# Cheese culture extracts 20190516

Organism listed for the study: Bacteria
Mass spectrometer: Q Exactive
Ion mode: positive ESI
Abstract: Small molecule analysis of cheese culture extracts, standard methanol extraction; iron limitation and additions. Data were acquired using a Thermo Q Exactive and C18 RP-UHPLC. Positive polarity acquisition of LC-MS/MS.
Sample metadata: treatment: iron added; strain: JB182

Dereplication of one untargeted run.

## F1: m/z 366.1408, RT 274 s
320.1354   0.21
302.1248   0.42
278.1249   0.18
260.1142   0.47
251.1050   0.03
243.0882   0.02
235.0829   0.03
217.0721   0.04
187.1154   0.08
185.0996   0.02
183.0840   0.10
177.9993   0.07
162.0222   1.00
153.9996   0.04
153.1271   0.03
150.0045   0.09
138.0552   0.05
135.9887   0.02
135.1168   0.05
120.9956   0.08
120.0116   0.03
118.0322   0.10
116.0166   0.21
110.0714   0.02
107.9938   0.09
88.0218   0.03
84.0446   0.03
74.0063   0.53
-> C15H28NO5S2+; most likely C15H27NO5S2 as [M+H]+. No structure assigned. Class: Carboxylic acids and derivatives.
Possible structures for C15H27NO5S2 [M+H]+ (probability): CC(=O)NC(CSSCCCCCCCCCC(=O)O)C(=O)O (in silico) 0.18; something else 0.82

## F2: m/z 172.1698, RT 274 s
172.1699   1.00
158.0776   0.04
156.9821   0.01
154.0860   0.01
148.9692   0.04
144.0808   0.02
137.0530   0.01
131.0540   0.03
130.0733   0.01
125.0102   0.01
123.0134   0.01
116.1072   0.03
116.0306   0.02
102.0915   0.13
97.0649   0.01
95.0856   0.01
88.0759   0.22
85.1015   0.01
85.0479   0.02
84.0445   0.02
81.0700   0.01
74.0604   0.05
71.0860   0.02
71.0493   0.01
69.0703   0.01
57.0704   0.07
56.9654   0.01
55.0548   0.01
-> Peaks explained: 102.0915 C5H12NO+, 88.0759 C4H10NO+, 57.0704 C4H9+. C10H22NO+; most likely C10H21NO as [M+H]+. No structure assigned. Class: Fatty Acyls.
Possible structures for C10H21NO [M+H]+ (probability): Decanamide, CCCCCCCCCC(N)=O 0.56; something else 0.44

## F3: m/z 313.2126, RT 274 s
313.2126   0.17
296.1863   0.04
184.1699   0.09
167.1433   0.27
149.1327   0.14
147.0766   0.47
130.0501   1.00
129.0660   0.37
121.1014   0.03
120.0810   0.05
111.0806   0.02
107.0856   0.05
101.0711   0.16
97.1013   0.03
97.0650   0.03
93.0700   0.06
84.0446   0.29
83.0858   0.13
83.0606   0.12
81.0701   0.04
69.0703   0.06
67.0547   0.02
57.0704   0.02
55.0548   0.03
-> Main product ions: 167.1433 C11H19O+, 147.0766 C5H11N2O3+, 130.0501 C5H8NO3+, 129.0660 C5H9N2O2+, 101.0711 C4H9N2O+, 84.0446 C4H6NO+. Ion formula C16H29N2O4+; adduct and structure open. Class: Carboxylic acids and derivatives.

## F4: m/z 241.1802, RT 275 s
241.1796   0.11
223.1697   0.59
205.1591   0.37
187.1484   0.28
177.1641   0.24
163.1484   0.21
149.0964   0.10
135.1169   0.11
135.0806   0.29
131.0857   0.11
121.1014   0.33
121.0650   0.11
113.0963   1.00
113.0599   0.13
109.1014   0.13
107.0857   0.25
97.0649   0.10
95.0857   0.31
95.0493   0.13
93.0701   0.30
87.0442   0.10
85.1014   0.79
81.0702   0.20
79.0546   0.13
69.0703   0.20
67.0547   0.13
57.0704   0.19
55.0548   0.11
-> Ion formula C14H25O3+; adduct and structure open.

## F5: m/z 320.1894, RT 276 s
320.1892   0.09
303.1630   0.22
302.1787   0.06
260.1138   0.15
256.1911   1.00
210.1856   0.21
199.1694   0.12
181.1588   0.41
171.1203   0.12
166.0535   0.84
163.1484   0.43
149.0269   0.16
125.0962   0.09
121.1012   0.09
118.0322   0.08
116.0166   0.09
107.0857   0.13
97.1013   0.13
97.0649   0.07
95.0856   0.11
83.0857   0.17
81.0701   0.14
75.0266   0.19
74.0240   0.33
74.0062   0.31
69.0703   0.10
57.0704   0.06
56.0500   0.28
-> C15H30NO4S+; most likely C15H29NO4S as [M+H]+. No structure assigned. Class: Carboxylic acids and derivatives.
Possible structures for C15H29NO4S [M+H]+ (probability): 2-(decanoylamino)-4-methylsulfinylbutanoic acid, CCCCCCCCCC(=O)NC(CCS(C)=O)C(=O)O (in silico) 0.12; something else 0.88

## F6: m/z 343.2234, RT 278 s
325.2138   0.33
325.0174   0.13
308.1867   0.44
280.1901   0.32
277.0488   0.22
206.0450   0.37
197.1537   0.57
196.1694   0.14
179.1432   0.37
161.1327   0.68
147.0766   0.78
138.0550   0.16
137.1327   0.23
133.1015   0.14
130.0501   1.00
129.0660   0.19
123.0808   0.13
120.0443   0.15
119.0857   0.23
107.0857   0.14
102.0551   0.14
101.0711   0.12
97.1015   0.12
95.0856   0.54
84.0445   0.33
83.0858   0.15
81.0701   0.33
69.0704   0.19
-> Assigned ions: 147.0766 C5H11N2O3+, 130.0501 C5H8NO3+. C17H31N2O5+; most likely C17H30N2O5 as [M+H]+. No structure assigned. Class: Carboxylic acids and derivatives.

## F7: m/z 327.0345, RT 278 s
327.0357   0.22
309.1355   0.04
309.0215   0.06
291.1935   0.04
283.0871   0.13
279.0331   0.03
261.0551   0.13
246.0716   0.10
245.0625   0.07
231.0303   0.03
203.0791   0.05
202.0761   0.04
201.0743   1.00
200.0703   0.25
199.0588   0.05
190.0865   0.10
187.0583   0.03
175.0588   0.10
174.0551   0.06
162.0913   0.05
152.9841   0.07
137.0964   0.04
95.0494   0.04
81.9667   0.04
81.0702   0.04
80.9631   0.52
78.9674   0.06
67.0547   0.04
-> Not annotated.

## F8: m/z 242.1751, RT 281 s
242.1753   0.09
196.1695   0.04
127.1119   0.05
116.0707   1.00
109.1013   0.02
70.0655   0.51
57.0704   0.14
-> C13H24NO3+; most likely C13H23NO3 as [M+H]+. No structure assigned. Class: Carboxylic acids and derivatives.
Possible structures for C13H23NO3 [M+H]+ (probability): CC(C)CCCCC(=O)N1CCCC1C(=O)O (in silico) 0.12; CCC(C)CCCC(=O)N1CCCC1C(=O)O (in silico) 0.03; something else 0.85

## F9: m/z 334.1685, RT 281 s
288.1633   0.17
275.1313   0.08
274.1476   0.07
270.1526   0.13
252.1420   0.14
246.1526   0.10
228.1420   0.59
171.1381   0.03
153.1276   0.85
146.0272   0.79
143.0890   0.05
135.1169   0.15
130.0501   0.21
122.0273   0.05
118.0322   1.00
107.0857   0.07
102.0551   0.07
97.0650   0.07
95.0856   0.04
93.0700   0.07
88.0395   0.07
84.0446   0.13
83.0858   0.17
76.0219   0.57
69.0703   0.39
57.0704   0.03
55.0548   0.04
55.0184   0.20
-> C15H28NO5S+; most likely C15H27NO5S as [M+H]+. No structure assigned. Class: Carboxylic acids and derivatives.
Possible structures for C15H27NO5S [M+H]+ (probability): CCCCCCCC(CC(=O)O)SCC(NC(C)=O)C(=O)O (in silico) 0.11; CCCCCCCC(O)CC(=O)SCC(NC(C)=O)C(=O)O (in silico) 0.04; something else 0.85

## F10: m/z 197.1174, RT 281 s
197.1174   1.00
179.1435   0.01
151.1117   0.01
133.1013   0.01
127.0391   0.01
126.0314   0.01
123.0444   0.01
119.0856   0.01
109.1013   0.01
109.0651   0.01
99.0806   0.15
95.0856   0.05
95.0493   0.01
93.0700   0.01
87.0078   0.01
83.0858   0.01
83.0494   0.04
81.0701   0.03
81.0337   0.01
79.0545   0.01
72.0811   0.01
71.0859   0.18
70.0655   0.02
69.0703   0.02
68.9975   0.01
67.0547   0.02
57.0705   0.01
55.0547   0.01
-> Precursor ion composition C11H17O3+; no structure assigned.

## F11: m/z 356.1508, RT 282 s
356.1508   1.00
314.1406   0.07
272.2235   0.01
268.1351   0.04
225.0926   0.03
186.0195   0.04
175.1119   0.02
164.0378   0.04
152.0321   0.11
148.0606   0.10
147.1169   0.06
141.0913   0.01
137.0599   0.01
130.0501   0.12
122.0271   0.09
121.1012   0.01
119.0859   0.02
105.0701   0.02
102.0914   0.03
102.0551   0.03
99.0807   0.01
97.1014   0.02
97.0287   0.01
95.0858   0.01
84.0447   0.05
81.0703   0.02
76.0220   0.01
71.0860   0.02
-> C15H27NNaO5S+; most likely C15H27NO5S as [M+Na]+. No structure assigned. Class: Carboxylic acids and derivatives. This ion alone may not settle the call.

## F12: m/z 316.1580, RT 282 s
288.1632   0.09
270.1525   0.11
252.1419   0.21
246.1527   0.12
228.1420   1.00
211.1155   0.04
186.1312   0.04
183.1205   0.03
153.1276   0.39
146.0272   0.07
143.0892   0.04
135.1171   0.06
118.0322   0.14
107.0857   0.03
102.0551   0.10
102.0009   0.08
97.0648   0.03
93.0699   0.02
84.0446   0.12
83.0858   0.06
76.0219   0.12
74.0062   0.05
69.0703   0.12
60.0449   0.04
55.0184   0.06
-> Fragments: 252.1419 C14H22NOS+, 228.1420 C12H22NOS+, 153.1276 C10H17O+, 118.0322 C4H8NOS+. Ion formula C15H26NO4S+; adduct and structure open. Class: Carboxylic acids and derivatives.

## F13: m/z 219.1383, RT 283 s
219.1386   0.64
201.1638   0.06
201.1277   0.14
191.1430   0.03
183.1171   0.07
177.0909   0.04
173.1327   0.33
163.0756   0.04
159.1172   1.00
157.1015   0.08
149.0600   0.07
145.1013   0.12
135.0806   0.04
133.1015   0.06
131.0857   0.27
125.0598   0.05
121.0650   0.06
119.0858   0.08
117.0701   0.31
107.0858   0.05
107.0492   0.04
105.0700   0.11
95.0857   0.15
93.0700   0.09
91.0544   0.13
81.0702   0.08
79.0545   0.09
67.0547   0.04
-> Ion formula C14H19O2+; adduct and structure open.

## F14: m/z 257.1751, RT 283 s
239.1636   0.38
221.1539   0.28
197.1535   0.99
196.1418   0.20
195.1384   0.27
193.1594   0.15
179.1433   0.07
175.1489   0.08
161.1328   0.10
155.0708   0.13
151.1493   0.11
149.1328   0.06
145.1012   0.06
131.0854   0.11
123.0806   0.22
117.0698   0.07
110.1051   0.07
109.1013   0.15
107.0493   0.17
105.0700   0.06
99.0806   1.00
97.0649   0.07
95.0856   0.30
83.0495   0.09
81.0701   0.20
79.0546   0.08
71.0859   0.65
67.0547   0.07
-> Main product ions: 239.1636 C14H23O3+, 221.1539 C14H21O2+, 197.1535 C12H21O2+, 99.0806 C6H11O+, 95.0856 C7H11+, 71.0859 C5H11+. Ion formula C14H25O4+; adduct and structure open.

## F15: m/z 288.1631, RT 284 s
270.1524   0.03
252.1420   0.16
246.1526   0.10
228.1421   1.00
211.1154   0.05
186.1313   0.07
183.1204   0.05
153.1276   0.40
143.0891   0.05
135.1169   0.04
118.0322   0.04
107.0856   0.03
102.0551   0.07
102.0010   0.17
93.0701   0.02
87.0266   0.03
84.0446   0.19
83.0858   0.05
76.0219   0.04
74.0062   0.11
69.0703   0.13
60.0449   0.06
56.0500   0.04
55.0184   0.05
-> Ion formula C14H26NO3S+; adduct and structure open. Possibly an in-source product of F9.

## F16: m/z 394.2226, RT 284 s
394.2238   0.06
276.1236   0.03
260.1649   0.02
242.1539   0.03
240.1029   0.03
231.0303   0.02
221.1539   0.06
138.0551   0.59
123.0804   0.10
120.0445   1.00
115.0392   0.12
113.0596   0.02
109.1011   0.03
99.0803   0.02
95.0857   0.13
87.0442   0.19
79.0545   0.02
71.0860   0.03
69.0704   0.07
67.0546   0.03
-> Fragments: 138.0551 C7H8NO2+, 120.0445 C7H6NO+, 95.0857 C7H11+, 87.0442 C4H7O2+. C21H32NO6+; most likely C21H31NO6 as [M+H]+. No structure assigned.

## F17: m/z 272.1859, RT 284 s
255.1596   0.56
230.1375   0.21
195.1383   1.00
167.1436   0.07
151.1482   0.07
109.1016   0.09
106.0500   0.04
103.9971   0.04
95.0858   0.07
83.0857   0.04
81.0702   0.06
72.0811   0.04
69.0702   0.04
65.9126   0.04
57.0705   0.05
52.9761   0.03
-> Ion formula C14H26NO4+; adduct and structure open.

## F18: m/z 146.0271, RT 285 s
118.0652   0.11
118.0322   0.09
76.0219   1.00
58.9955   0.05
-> Fragment formulas: 118.0322 C4H8NOS+, 76.0219 C2H6NS+, 58.9955 C2H3S+. Ion formula C5H8NO2S+; adduct and structure open.
Possible structures (probability): N-acetyl-l-cysteine, CC(=O)NC(CS)C(=O)O as [M+H-H2O]+ 0.17; 2-methyl-4-(sulfanylmethyl)-4H-1,3-oxazol-5-one, CC1=NC(CS)C(=O)O1 as [M+H]+ 0.05; something else 0.78

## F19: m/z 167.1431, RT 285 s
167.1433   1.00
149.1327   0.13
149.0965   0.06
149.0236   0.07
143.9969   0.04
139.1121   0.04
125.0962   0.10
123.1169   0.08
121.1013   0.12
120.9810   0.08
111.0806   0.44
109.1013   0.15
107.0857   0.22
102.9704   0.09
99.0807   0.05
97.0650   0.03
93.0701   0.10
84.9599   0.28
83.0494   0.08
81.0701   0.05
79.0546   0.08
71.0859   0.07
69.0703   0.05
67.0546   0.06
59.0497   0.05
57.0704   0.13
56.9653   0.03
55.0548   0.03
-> Fragment formulas: 111.0806 C7H11O+, 109.1013 C8H13+, 107.0857 C8H11+. C11H19O+; most likely C11H18O as [M+H]+. No structure assigned.

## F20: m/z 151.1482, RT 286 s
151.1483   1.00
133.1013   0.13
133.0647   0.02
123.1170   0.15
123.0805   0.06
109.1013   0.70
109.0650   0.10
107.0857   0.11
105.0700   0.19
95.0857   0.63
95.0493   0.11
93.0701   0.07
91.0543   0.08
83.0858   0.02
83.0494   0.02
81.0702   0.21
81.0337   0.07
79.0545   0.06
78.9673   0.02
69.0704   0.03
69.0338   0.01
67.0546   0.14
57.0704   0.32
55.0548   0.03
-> Ion formula C11H19+; adduct and structure open.

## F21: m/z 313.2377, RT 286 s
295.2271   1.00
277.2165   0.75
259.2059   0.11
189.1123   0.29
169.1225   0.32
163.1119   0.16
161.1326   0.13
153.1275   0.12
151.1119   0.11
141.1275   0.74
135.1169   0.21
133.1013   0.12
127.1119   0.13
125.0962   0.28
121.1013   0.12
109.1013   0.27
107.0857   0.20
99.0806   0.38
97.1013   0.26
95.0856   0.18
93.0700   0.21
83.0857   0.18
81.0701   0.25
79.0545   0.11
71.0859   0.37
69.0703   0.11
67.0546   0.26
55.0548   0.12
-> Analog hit: FA 18:2;O3 | [M+H-H2O]+ | delta +2.0157 | +H2. That gives C18H33O4+. Treat the relationship as a lead only.

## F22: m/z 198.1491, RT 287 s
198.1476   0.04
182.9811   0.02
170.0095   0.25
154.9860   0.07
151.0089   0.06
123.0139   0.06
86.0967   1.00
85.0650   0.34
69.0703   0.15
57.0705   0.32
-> Peaks explained: 86.0967 C5H12N+, 85.0650 C5H9O+, 57.0705 C4H9+. Ion formula C11H20NO2+; adduct and structure open. Class: Carboxylic acids and derivatives.
